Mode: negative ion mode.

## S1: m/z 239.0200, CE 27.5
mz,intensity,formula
59.0139,9,C2H3O2-
95.0140,16,C5H3O2-
107.0140,38,
109.0298,4,
123.0091,11,
124.0167,4,
135.0087,5,
135.0455,4,
137.0248,7,C7H5O3-
151.0039,100,
152.0117,10,C7H4O4-•
161.0117,8,
163.0039,55,
164.0121,7,
167.0356,5,C8H7O4- (loss of C2O3)
169.0147,3,
178.9987,29,
181.0144,4,
206.9937,84,
223.0287,7,
224.0333,4,
239.0199,21,C10H7O7- precursor
Best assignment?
The ion is C10H7O7-. Estimated probability 0.99.

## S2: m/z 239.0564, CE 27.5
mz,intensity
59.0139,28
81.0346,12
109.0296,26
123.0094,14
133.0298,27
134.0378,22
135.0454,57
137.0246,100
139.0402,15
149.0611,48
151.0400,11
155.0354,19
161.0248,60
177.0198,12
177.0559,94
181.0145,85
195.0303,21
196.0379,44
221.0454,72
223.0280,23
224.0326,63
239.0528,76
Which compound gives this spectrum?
No confident match or formula.

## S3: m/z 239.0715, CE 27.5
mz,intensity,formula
93.0347,2,C6H5O-
108.0222,2,
109.0297,15,C6H5O2-
117.0349,3,C8H5O-
167.0502,2,C12H7O- (loss of C3H4O2)
183.0811,3,C13H11O- (loss of C2O2)
193.0665,5,C14H9O- (loss of CH2O2)
195.0452,4,C13H7O2- (loss of C2H4O)
195.0817,2,C14H11O- (loss of CO2)
196.0534,6,C13H8O2-•
197.0608,2,C13H9O2- (loss of C2H2O)
209.0610,4,C14H9O2- (loss of CH2O)
210.0677,3,
211.0413,3,C13H7O3- (loss of C2H4)
211.0766,14,C14H11O2- (loss of CO)
219.0455,2,
220.0532,2,
221.0610,8,C15H9O2- (loss of H2O)
222.0689,4,C15H10O2-•
224.0482,25,C14H8O3-•
237.0557,9,
239.0716,100,C15H11O3- precursor
What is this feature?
The ion is C15H11O3-. Estimated probability 1.00.

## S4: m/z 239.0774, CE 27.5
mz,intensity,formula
59.0138,100,C2H3O2-
71.0139,17,C3H3O2-
73.0295,4,
85.0295,5,C4H5O2-
87.0090,17,C3H3O3-
89.0246,15,C3H5O3-
98.9938,3,
99.0091,4,C4H3O3-
101.0098,4,
101.0243,7,C4H5O3-
117.0194,3,
135.0454,29,
141.0048,8,C2H5O7- (loss of C6H10O)
141.0167,3,
151.0440,4,
154.9754,6,
161.0455,13,C6H9O5- (loss of C2H6O3)
165.0409,3,
179.0564,60,C6H11O6- (loss of C2H4O2)
182.9703,3,
197.0446,3,
239.0745,3,
What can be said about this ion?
The ion is C8H15O8-. Class: Organooxygen compounds. Estimated probability 1.00.

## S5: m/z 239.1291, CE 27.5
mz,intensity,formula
101.0609,8,C5H9O2-
109.0659,5,C7H9O-
111.0817,5,C7H11O-
138.0689,3,
139.0403,15,C7H7O3-
154.0638,35,C8H10O3-•
167.1443,11,C11H19O- (loss of C2O3)
179.1078,5,C11H15O2- (loss of C2H4O2)
182.0588,4,
195.1391,100,C12H19O2- (loss of CO2)
196.1423,3,
239.1287,6,C13H19O4- precursor
Which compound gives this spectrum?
C13H19O4-; most likely C13H20O4 as [M-H]-. No structure assigned. Estimated probability 0.99.
Candidates for C13H20O4 [M-H]-, with the chance of each: 0.07 CC(C)CC(=O)C1=C(O)C(CC(C)C)OC1=O | 0.07 CC(C)(C)C(=O)C1(O)OC(=O)C=C1C(C)(C)C (in silico) | 0.86 something else

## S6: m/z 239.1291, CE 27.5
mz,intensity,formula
59.0139,2,
177.1288,3,
195.1393,100,C12H19O2- (loss of CO2)
196.1428,3,
239.1290,10,C13H19O4- precursor
What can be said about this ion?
C13H19O4-; most likely C13H20O4 as [M-H]-. No structure assigned. Estimated probability 0.98.

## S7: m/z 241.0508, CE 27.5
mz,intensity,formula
109.0298,2,
141.0712,4,C11H9- (loss of C3O4)
143.0504,4,C10H7O- (loss of C4H2O3)
157.0660,11,C11H9O- (loss of C3O3)
167.0504,12,C12H7O- (loss of C2H2O3)
169.0664,4,C12H9O- (loss of C2O3)
171.0451,8,C11H7O2- (loss of C3H2O2)
183.0452,5,C12H7O2- (loss of C2H2O2)
184.0528,5,
185.0609,48,C12H9O2- (loss of C2O2)
195.0452,30,C13H7O2- (loss of CH2O2)
196.0529,13,C13H8O2-•
197.0609,6,C13H9O2- (loss of CO2)
199.0409,4,C12H7O3- (loss of C2H2O)
211.0403,8,C13H7O3- (loss of CH2O)
212.0480,19,C13H8O3-•
213.0559,92,C13H9O3- (loss of CO)
214.0591,3,
223.0402,12,
224.0476,15,C14H8O3-•
239.0351,3,
241.0508,100,C14H9O4- precursor
What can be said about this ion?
Level 3: related to the [M-H]- ion of 6,7,4'-Trihydroxyisoflavone, O=c1c(-c2ccc(O)cc2)coc2cc(O)c(O)cc12, with -CO (-27.9949 Da). Ion C14H9O4-, neutral C14H10O4. The scaffold is a hypothesis.

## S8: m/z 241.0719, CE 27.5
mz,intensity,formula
95.0140,5,C5H3O2-
107.0141,7,
123.0089,4,
151.0039,71,
178.9988,13,
199.0978,3,
211.0250,100,C9H7O6- (loss of C2H6)
212.0285,3,
226.0484,25,C10H10O6-•
241.0708,33,C11H13O6- precursor
What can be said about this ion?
C11H13O6-; most likely C11H14O6 as [M-H]-. No structure assigned. Estimated probability 0.99.
Candidates for C11H14O6 [M-H]-, with the chance of each: 0.17 methyl 2,5-dihydroxy-3,4-dimethoxy-6-methylbenzoate, COC(=O)c1c(C)c(O)c(OC)c(OC)c1O | 0.10 1-(3,6-dihydroxy-2,4-dimethoxyphenyl)-2-methoxyethanone, COCC(=O)c1c(O)cc(OC)c(O)c1OC | 0.09 1-(2,6-dihydroxy-3,4-dimethoxyphenyl)-2-methoxyethanone, COCC(=O)c1c(O)cc(OC)c(OC)c1O | 0.64 something else

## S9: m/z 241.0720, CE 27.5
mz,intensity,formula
59.0138,2,
109.0297,7,C6H5O2-
137.0246,28,C7H5O3-
139.0040,20,
149.0245,2,
150.0323,4,
151.0041,3,
165.0195,100,C8H5O4- (loss of C3H8O2)
166.0227,3,
185.0610,4,
195.0454,2,
213.0564,6,
Which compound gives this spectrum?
C11H13O6-; most likely C11H14O6 as [M-H]-. No structure assigned. Estimated probability 0.85.
Candidates, with the chance of each: 0.12 3',5'-Dimethoxy-4'-hydroxyacetophenone, COc1cc(C(C)=O)cc(OC)c1O as [M+HCOO]- | 0.03 2,3-dihydroxy-1-(4-hydroxy-3,5-dimethoxyphenyl)propan-1-one, COc1cc(C(=O)C(O)CO)cc(OC)c1O as [M-H]- | 0.03 3,3-dihydroxy-1-(4-hydroxy-3,5-dimethoxyphenyl)propan-1-one, COc1cc(C(=O)CC(O)O)cc(OC)c1O as [M-H]- | 0.82 something else

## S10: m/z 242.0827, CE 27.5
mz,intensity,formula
108.0219,1,
109.0294,1,C6H5O2-
120.0459,1,C7H6NO-
121.0298,1,C7H5O2-
133.0533,1,C8H7NO-•
134.0613,1,C8H8NO-
146.0375,1,
147.0328,1,
149.0244,2,C8H5O3- (loss of C6H7N)
196.0768,1,C13H10NO- (loss of CH2O2)
197.0610,1,C13H9O2- (loss of CH3NO)
199.0633,1,C12H9NO2-•
199.0792,3,
212.0359,1,
213.0431,1,
214.0874,2,C13H12NO2- (loss of CO)
223.0642,1,
224.0719,3,C14H10NO2- (loss of H2O)
226.0510,9,C13H8NO3- (loss of CH4)
227.0590,7,C13H9NO3-•
240.0667,4,
242.0825,100,C14H12NO3- precursor
What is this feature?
The ion is C14H12NO3-. Estimated probability 0.98.

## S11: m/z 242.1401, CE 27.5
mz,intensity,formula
82.0664,4,C5H8N-
170.1553,15,C10H20NO- (loss of C2O3)
198.1502,100,C11H20NO2- (loss of CO2)
199.1535,3,
226.0271,4,
242.1407,3,C12H20NO4- precursor
Which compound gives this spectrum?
C12H20NO4-; most likely C12H21NO4 as [M-H]-. No structure assigned. Class: Carboxylic acids and derivatives. Estimated probability 0.99.

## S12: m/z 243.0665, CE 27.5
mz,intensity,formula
69.0346,49,C4H5O-
79.0190,13,C5H3O-
81.0347,4,
85.0044,3,
95.0140,5,C5H3O2-
97.0296,31,C5H5O2-
107.0141,21,
108.0219,100,C6H4O2-•
109.0297,54,C6H5O2-
121.0296,28,C7H5O2-
123.0088,6,
125.0246,41,C6H5O3-
135.0090,59,
137.0246,49,C7H5O3-
152.0117,77,C7H4O4-•
169.0660,6,C12H9O- (loss of C2H2O3)
197.0609,58,C13H9O2- (loss of CH2O2)
198.0644,2,
213.0559,13,C13H9O3- (loss of CH2O)
215.0712,8,C13H11O3- (loss of CO)
243.0661,50,C14H11O4- precursor
Best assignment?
The ion is C14H11O4-. Class: Benzene and substituted derivatives. Estimated probability 1.00.

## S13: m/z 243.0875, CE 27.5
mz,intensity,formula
59.0137,4,
108.0217,5,
111.0087,2,
119.0503,2,
136.0166,4,
137.0244,4,
163.0038,4,
163.0407,2,
164.0117,100,
179.0354,3,
181.0146,2,
196.0376,23,C9H8O5-•
211.0609,3,
Annotation?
C11H15O6-; most likely C11H16O6 as [M-H]-. No structure assigned. Estimated probability 0.86.
Candidates for C11H16O6 [M-H]-, with the chance of each: 0.10 COC(=O)CC1C(=O)C=CC1(O)C(OC)OC | 0.08 COC(OC)C(OC)c1cc(O)c(O)cc1O (in silico) | 0.05 COC(OC)C(OC)c1cc(O)c(O)c(O)c1 (in silico) | 0.04 COC(=O)CC1=C(C(OC)OC)C(O)CC1=O | 0.73 something else

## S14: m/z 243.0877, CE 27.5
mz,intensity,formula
125.0247,2,
151.0037,8,
153.0196,100,C7H5O4- (loss of C4H10O2)
163.0040,6,
164.0118,6,
178.0278,2,
195.0301,9,C9H7O5- (loss of C2H8O)
210.0534,3,
228.0640,23,C10H12O6-•
243.0868,6,C11H15O6- precursor
Annotation?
C11H15O6-; most likely C11H16O6 as [M-H]-. No structure assigned. Estimated probability 0.88.
Candidates for C11H16O6 [M-H]-, with the chance of each: 0.06 3-(4-hydroxy-3,5-dimethoxyphenoxy)propane-1,2-diol, COc1cc(OCC(O)CO)cc(OC)c1O | 0.04 COc1cc(C(O)CCO)c(O)c(OC)c1O (in silico) | 0.90 something else

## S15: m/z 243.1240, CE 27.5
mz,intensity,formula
59.0138,1,C2H3O2- acetate or sugar cross-ring ion
71.0502,1,C4H7O-
97.0296,2,C5H5O2-
99.0090,10,C4H3O3- (piece *C(=O)CCC(=O)O)
110.0372,1,
125.0973,3,C8H13O-
153.1287,1,C10H17O- (loss of C2H2O4)
155.1445,2,C10H19O- (loss of C2O4)
163.1129,4,C11H15O- (loss of CH4O4)
181.1236,16,C11H17O2- (loss of CH2O3)
197.1184,2,C11H17O3- (loss of CH2O2)
199.1341,40,C11H19O3- (loss of CO2)
200.1387,1,
207.1028,20,C12H15O3- (loss of 2 H2O)
225.1134,40,C12H17O4- (loss of H2O)
226.1169,1,
243.1239,100,C12H19O5- precursor
What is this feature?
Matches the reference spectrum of 4-Oxododecanedioic acid. Formula C12H20O5, ion [M-H]-, structure O=C(O)CCCCCCCC(=O)CCC(=O)O. Compound class: Organic acids and derivatives > Keto acids and derivatives. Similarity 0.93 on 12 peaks.

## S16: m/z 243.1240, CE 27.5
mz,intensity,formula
59.0139,2,C2H3O2- acetate or sugar cross-ring ion
71.0503,5,C4H7O-
97.0297,6,C5H5O2-
97.0664,2,C6H9O-
99.0089,26,C4H3O3- (piece *C(=O)CCC(=O)O)
109.0656,2,C7H9O-
110.0375,5,
125.0974,8,C8H13O-
135.0819,2,C9H11O-
136.0530,2,
155.1438,2,C10H19O- (loss of C2O4)
163.1129,12,C11H15O- (loss of CH4O4)
181.1236,31,C11H17O2- (loss of CH2O3)
199.1340,23,C11H19O3- (loss of CO2)
207.1028,54,C12H15O3- (loss of 2 H2O)
208.1063,2,
225.1135,99,C12H17O4- (loss of H2O)
226.1169,4,
243.1239,100,C12H19O5- precursor
What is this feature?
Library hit: 4-Oxododecanedioic acid; C12H20O5; [M-H]-; O=C(O)CCCCCCCC(=O)CCC(=O)O. Class: Organic acids and derivatives > Keto acids and derivatives. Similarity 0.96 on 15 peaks.

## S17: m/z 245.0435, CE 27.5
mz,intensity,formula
78.9591,100,O3P-
96.9697,8,H2O4P-
152.9960,65,C3H6O5P- (loss of C3H8O3)
170.8936,9,
171.0066,28,C3H8O6P- (loss of C3H6O2)
245.0432,65,C6H14O8P- precursor
What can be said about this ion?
The ion is C6H14O8P-. Estimated probability 1.00.

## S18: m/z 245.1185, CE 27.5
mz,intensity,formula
117.0348,24,C8H5O-
118.0427,3,
119.0504,100,C8H7O-
120.0535,2,
121.0297,4,
145.0297,41,C9H5O2-
163.0402,50,C9H7O3- (loss of C6H10)
245.1184,90,C15H17O3- precursor
Best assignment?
The ion is C15H17O3-. Class: Cinnamic acids and derivatives. Estimated probability 1.00.

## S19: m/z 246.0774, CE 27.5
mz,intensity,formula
132.0219,3,
133.0297,56,C8H5O2-
147.0328,100,C8H5NO2-•
160.0406,3,
175.0274,3,
202.0517,3,
202.0876,6,C12H12NO2- (loss of CO2)
218.0823,35,C12H12NO3- (loss of CO)
246.0773,98,C13H12NO4- precursor
What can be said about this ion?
C13H12NO4-; most likely C13H13NO4 as [M-H]-. No structure assigned. Estimated probability 0.98.

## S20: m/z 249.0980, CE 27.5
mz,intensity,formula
55.0188,8,C3H3O-
57.0345,8,C3H5O-
59.0138,63,C2H3O2-
71.0139,100,C3H3O2-
72.9932,3,
73.0295,40,C3H5O2-
83.0139,13,C4H3O2-
85.0296,48,C4H5O2-
86.0010,5,
87.0088,14,C3H3O3-
87.0453,4,
89.0245,16,C3H5O3-
95.0140,8,C5H3O2-
99.0089,12,C4H3O3-
101.0245,73,C4H5O3-
113.0246,38,C5H5O3-
119.0349,4,
129.0193,3,
143.0350,3,
159.0299,8,C6H7O5- (loss of C4H10O2)
159.0665,6,C7H11O4- (loss of C3H6O3)
161.0455,24,C6H9O5- (loss of C4H8O2)
Best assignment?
C10H17O7-; most likely C10H18O7 as [M-H]-. No structure assigned. Estimated probability 0.98.

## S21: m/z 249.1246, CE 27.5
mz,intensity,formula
58.0298,8,C2H4NO-
67.0302,2,
72.0091,2,
74.0248,9,C2H4NO2-
82.0298,5,C4H4NO-
84.0455,10,C4H6NO-
86.0249,4,C3H4NO2-
91.0555,14,C7H7-
99.0566,9,C4H7N2O-
101.0720,5,C4H9N2O-
109.0409,15,C5H5N2O-
127.0515,86,C5H7N2O2-
128.0356,16,C5H6NO3-
145.0620,2,
205.1355,4,C12H17N2O- (loss of CO2)
231.1141,10,C13H15N2O2- (loss of H2O)
249.1246,100,C13H17N2O3- precursor
Best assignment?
C13H17N2O3-; most likely C13H18N2O3 as [M-H]-. No structure assigned. Class: Carboxylic acids and derivatives. Estimated probability 0.99.
Candidates for C13H18N2O3 [M-H]-, with the chance of each: 0.18 2-amino-5-oxo-5-(2-phenylethylamino)pentanoic acid, NC(CCC(=O)NCCc1ccccc1)C(=O)O (in silico) | 0.04 5-amino-5-oxo-2-(2-phenylethylamino)pentanoic acid, NC(=O)CCC(NCCc1ccccc1)C(=O)O | 0.78 something else

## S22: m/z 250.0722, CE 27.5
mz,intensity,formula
57.0345,4,
59.0138,4,C2H3O2-
71.0140,4,
73.0296,14,C3H5O2-
83.0140,3,
92.0508,5,C6H6N-
101.0246,100,C4H5O3-
120.0456,5,C7H6NO-
206.0824,4,C11H12NO3- (loss of CO2)
250.0724,20,C12H12NO5- precursor
Annotation?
The ion is C12H12NO5-. Estimated probability 0.98.

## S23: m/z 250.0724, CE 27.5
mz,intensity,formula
59.0139,12,C2H3O2-
100.0043,12,C3H2NO3-
117.0347,5,C8H5O-
119.0505,100,C8H7O-
130.9443,17,
135.0453,24,C8H7O2-
145.0297,10,C9H5O2-
145.9669,5,
146.0614,12,C9H8NO-
147.9467,7,
161.0609,6,C10H9O2- (loss of C2H3NO3)
163.0401,9,C9H7O3- (loss of C3H5NO2)
165.9573,9,
176.0721,40,C10H10NO2- (loss of C2H2O3)
179.0354,20,C9H7O4- (loss of C3H5NO)
188.0720,95,C11H10NO2- (loss of CH2O3)
189.9572,5,
206.0827,14,C11H12NO3- (loss of CO2)
207.9673,13,
220.0616,56,C11H10NO4- (loss of CH2O)
234.1142,6,
250.0727,42,C12H12NO5- precursor
Identity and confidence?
C12H12NO5-; most likely C12H13NO5 as [M-H]-. No structure assigned. Estimated probability 1.00.
Candidates for C12H13NO5 [M-H]-, with the chance of each: 0.08 O=C(C=Cc1ccc(O)cc1)NC(CO)C(=O)O (in silico) | 0.08 O=C(C=Cc1cccc(O)c1)NC(CO)C(=O)O (in silico) | 0.84 something else

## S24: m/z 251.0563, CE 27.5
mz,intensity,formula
59.0138,2,
72.9931,2,
75.0088,4,C2H3O3-
87.0089,8,C3H3O3-
105.0195,100,C3H5O4-
117.0350,3,
119.0504,42,C8H7O-
145.0297,15,C9H5O2-
163.0403,56,C9H7O3- (loss of C3H4O3)
Annotation?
C12H11O6-; most likely C12H12O6 as [M-H]-. No structure assigned. Class: Cinnamic acids and derivatives. Estimated probability 1.00.
Candidates for C12H12O6 [M-H]-, with the chance of each: 0.28 O=C(C=Cc1ccc(O)cc1)OC(CO)C(=O)O | 0.03 O=C(C=Cc1ccc(O)cc1)OC(=O)C(O)CO (in silico) | 0.69 something else

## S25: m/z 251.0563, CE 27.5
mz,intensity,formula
59.0138,2,
72.9932,3,
75.0087,5,C2H3O3-
87.0089,5,C3H3O3-
105.0195,100,C3H5O4-
117.0348,5,C8H5O-
119.0504,25,C8H7O-
135.0452,2,
145.0296,16,C9H5O2-
163.0402,30,C9H7O3- (loss of C3H4O3)
Annotation?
C12H11O6-; most likely C12H12O6 as [M-H]-. No structure assigned. Class: Cinnamic acids and derivatives. Estimated probability 1.00.
Candidates for C12H12O6 [M-H]-, with the chance of each: 0.28 O=C(C=Cc1ccc(O)cc1)OC(CO)C(=O)O | 0.03 O=C(C=Cc1ccc(O)cc1)OC(=O)C(O)CO (in silico) | 0.69 something else
